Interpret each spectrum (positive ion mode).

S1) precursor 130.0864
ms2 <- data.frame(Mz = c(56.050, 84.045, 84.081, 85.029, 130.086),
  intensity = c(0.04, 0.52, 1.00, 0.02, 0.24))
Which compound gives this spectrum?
Ion formula C6H12NO2+; adduct and structure open. Class: Carboxylic acids and derivatives. Possibly formed in the source. RT 0.2 min.
Assigned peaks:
130.086 = C6H12NO2+ precursor
84.081 = C5H10N+
84.045 = C4H6NO+

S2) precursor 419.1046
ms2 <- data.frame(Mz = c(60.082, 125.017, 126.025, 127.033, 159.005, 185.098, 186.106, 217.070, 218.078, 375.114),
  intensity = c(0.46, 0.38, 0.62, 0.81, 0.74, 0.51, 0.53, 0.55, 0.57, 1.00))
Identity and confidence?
Best formula C21H17F3N2O2S as [M+H]+; not identified further. RT 0.4 min.
Assigned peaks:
375.114 = C20H18F3N2S+
218.078 = C13H10F2N+
217.070 = C10H14FO2S+
185.098 = C10H14FO2+
60.082 = C3H10N+

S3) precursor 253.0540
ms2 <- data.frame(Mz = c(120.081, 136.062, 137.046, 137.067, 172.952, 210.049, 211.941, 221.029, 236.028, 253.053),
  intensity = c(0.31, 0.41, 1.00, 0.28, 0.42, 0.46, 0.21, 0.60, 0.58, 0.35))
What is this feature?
C7H10N4NaO5+; most likely C7H10N4O5 as [M+Na]+. No structure assigned. This ion alone may not settle the call. RT 0.5 min.
Assigned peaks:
253.053 = C7H10N4NaO5+ precursor
236.028 = C7H7N3NaO5+
221.029 = C6H6N4NaO4+
210.049 = C6H9N3NaO4+
137.046 = C5H5N4O+
136.062 = C4H10NO4+

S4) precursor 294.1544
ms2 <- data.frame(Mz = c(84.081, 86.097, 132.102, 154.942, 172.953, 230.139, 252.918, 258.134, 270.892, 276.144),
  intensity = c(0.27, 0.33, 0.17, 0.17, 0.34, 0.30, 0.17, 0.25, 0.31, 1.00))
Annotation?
C12H24NO7+; most likely C12H23NO7 as [M+H]+. No structure assigned. RT 0.5 min.
Assigned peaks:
276.144 = C12H22NO6+
258.134 = C12H20NO5+
230.139 = C11H20NO4+
132.102 = C6H14NO2+
86.097 = C5H12N+
84.081 = C5H10N+

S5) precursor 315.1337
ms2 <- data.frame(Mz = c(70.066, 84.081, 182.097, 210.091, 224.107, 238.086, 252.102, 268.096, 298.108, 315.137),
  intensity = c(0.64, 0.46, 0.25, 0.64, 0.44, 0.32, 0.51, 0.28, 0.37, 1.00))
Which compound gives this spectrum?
C17H19N2O4+; most likely C17H18N2O4 as [M+H]+. No structure assigned. RT 2.0 min.
Assigned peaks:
315.137 = C17H19N2O4+ precursor
298.108 = C17H16NO4+
252.102 = C16H14NO2+
224.107 = C15H14NO+
210.091 = C14H12NO+
182.097 = C13H12N+
84.081 = C5H10N+
70.066 = C4H8N+

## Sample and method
Organism: Mus musculus
MS platform: Q Exactive Plus
Preparation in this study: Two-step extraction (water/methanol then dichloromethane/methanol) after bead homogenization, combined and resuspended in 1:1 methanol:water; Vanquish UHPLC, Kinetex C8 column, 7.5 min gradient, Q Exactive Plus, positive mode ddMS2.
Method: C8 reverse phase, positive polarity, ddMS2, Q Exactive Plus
Material: lung tissue
Treatment: influenza A virus infection
Health: influenza
Extract: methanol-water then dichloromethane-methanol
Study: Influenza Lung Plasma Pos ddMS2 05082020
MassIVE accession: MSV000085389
